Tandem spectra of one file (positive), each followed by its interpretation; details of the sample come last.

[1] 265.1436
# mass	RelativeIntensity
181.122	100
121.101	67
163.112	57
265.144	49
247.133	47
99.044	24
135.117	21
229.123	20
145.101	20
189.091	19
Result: Peaks explained: 247.133 C15H19O3+, 181.122 C11H17O2+, 163.112 C11H15O+, 99.044 C5H7O2+. Composition C15H21O4+; not identified further. Estimated probability 1.00. Elutes at 398 s.

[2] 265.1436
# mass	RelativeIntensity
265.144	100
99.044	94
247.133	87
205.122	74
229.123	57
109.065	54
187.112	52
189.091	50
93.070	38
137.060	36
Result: Peaks explained: 247.133 C15H19O3+, 229.123 C15H17O2+, 205.122 C13H17O2+, 99.044 C5H7O2+. Composition C15H21O4+; not identified further. Estimated probability 1.00. Elutes at 404 s.

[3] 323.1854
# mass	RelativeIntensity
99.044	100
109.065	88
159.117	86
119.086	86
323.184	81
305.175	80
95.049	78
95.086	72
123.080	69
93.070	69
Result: Fragments: 305.175 C18H25O4+, 159.117 C12H15+, 119.086 C9H11+, 109.065 C7H9O+, 99.044 C5H7O2+, 95.049 C6H7O+. Composition C18H27O5+; not identified further. Estimated probability 1.00. Elutes at 395 s.

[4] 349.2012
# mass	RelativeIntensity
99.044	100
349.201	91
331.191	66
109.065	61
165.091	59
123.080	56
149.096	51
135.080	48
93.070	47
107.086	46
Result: Assigned ions: 331.191 C20H27O4+, 109.065 C7H9O+, 99.044 C5H7O2+. Composition C20H29O5+; not identified further. Estimated probability 0.99. Elutes at 400 s.

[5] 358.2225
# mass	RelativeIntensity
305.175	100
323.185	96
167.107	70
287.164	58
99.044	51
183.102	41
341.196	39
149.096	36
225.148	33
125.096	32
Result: Likely formula C18H28O6 ([M+NH4]+, ion C18H32NO6+). Estimated probability 0.99. Elutes at 396 s.

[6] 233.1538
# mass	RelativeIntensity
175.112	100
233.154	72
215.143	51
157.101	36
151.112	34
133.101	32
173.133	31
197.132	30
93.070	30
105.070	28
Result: Composition C15H21O2+; not identified further. Estimated probability 1.00. Elutes at 401 s.

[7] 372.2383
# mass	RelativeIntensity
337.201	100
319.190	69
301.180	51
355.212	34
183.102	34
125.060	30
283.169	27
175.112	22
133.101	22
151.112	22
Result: Likely formula C19H30O6 ([M+NH4]+, ion C19H34NO6+). Estimated probability 0.99. Elutes at 401 s.

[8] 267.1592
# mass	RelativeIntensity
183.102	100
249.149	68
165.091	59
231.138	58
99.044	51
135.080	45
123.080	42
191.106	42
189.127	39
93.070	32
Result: Composition C15H23O4+; not identified further. Estimated probability 1.00. Elutes at 403 s.

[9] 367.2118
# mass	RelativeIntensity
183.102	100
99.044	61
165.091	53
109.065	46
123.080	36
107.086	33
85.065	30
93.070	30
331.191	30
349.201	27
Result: Composition C20H31O6+; not identified further. Estimated probability 0.97. Elutes at 400 s.

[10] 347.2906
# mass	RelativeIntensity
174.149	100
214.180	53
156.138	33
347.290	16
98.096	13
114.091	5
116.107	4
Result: Fragments: 214.180 C12H24NO2+, 174.149 C9H20NO2+, 156.138 C9H18NO+. Composition C18H39N2O4+; not identified further. Estimated probability 0.92. Elutes at 401 s.

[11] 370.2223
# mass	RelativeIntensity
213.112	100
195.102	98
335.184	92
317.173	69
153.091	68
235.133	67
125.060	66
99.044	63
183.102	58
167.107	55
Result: Assigned ions: 235.133 C14H19O3+, 213.112 C11H17O4+, 195.102 C11H15O3+, 183.102 C10H15O3+, 99.044 C5H7O2+. Likely formula C19H28O6 ([M+NH4]+, ion C19H32NO6+). Estimated probability 0.99. Elutes at 403 s.

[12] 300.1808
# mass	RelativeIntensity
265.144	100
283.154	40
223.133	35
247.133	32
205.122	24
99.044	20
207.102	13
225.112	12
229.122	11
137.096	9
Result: Likely formula C15H22O5 ([M+NH4]+, ion C15H26NO5+). Estimated probability 0.99. Elutes at 400 s.

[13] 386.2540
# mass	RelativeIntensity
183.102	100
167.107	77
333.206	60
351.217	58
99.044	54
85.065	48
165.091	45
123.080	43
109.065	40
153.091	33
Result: Likely formula C20H32O6 ([M+NH4]+, ion C20H36NO6+). Estimated probability 0.97. Elutes at 400 s.

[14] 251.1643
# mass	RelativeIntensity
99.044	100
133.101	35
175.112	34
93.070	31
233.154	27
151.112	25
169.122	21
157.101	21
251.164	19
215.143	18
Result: Peaks explained: 233.154 C15H21O2+, 175.112 C12H15O+, 99.044 C5H7O2+, 93.070 C7H9+. Composition C15H23O3+; not identified further. Estimated probability 1.00. Elutes at 397 s.

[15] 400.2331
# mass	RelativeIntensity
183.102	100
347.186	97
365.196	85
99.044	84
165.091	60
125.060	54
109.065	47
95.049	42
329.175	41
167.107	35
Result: Likely formula C20H30O7 ([M+NH4]+, ion C20H34NO7+). Estimated probability 0.98. Elutes at 399 s.

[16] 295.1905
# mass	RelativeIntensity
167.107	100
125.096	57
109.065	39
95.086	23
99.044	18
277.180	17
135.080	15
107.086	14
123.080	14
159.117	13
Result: Peaks explained: 277.180 C17H25O3+, 159.117 C12H15+, 109.065 C7H9O+, 107.086 C8H11+, 99.044 C5H7O2+, 95.086 C7H11+. Likely formula C17H26O4 ([M+H]+, ion C17H27O4+). Estimated probability 0.85. Elutes at 396 s.

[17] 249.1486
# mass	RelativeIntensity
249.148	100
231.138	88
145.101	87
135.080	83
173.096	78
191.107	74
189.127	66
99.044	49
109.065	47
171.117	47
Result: Fragments: 231.138 C15H19O2+, 173.096 C12H13O+. Composition C15H21O3+; not identified further. Estimated probability 1.00. Elutes at 403 s.

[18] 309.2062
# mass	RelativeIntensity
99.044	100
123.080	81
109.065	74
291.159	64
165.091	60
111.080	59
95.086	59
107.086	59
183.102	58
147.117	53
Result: Composition C18H29O4+; not identified further. Estimated probability 0.98. Elutes at 398 s.

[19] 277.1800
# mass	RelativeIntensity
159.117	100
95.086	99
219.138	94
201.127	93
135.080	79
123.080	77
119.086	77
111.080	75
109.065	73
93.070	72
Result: Main product ions: 219.138 C14H19O2+, 201.127 C14H17O+, 159.117 C12H15+, 119.086 C9H11+, 111.080 C7H11O+, 95.086 C7H11+. Composition C17H25O3+; not identified further. Estimated probability 1.00. Elutes at 397 s.

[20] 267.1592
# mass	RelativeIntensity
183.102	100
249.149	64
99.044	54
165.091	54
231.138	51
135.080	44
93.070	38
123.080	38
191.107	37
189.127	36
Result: Composition C15H23O4+; not identified further. Estimated probability 1.00. Elutes at 397 s.

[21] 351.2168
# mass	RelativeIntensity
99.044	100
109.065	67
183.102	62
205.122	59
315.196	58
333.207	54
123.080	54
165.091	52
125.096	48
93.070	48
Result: Composition C20H31O5+; not identified further. Estimated probability 1.00. Elutes at 398 s.

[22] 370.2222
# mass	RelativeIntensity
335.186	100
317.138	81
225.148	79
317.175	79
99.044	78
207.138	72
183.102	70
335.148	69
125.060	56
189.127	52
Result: Likely formula C19H28O6 ([M+NH4]+, ion C19H32NO6+). Estimated probability 0.96. Elutes at 395 s.

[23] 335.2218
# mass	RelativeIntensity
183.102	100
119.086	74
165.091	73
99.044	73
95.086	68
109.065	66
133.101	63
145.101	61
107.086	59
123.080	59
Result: Fragments: 183.102 C10H15O3+, 119.086 C9H11+, 99.044 C5H7O2+. Composition C20H31O4+; not identified further. Estimated probability 1.00. Elutes at 399 s.

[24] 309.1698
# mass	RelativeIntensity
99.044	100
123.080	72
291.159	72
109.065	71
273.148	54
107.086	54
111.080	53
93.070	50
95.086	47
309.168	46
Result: Fragments: 291.159 C17H23O4+, 273.148 C17H21O3+, 111.080 C7H11O+, 109.065 C7H9O+, 107.086 C8H11+, 99.044 C5H7O2+. Composition C17H25O5+; not identified further. Estimated probability 1.00. Elutes at 397 s.

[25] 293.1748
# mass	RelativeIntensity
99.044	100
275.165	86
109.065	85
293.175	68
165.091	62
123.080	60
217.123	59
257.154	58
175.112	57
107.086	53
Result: Fragments: 275.165 C17H23O3+, 217.123 C14H17O2+, 109.065 C7H9O+, 99.044 C5H7O2+. Composition C17H25O4+; not identified further. Estimated probability 1.00. Elutes at 398 s.

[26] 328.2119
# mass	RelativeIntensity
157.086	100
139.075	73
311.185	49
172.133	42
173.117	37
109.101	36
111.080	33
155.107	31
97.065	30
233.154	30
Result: Composition C17H30NO5+; not identified further. Estimated probability 0.97. Elutes at 402 s.

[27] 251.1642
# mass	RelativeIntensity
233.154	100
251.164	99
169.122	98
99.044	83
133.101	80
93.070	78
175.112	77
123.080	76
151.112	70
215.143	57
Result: Composition C15H23O3+; not identified further. Estimated probability 1.00. Elutes at 403 s.

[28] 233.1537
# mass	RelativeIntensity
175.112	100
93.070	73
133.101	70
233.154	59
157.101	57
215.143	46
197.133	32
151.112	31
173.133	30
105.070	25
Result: Fragment formulas: 175.112 C12H15O+, 157.101 C12H13+, 93.070 C7H9+. Composition C15H21O2+; not identified further. Estimated probability 1.00. Elutes at 395 s.

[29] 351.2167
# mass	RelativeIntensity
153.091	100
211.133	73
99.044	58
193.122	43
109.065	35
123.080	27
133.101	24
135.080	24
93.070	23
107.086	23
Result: Fragment formulas: 211.133 C12H19O3+, 99.044 C5H7O2+. Composition C20H31O5+; not identified further. Estimated probability 1.00. Elutes at 404 s.

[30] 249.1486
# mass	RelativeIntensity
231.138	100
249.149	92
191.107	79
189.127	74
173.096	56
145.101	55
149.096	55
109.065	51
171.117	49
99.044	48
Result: Composition C15H21O3+; not identified further. Estimated probability 1.00. Elutes at 396 s.

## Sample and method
Source given for the study: environmental samples
MS platform: Q Exactive
Study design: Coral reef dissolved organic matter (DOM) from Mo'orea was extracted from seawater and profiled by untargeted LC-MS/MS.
Setting: coral reef, Mo'orea
Material: seawater DOM (PPL extract)
Method: Q Exactive LC-MS/MS, PPL extract
Study: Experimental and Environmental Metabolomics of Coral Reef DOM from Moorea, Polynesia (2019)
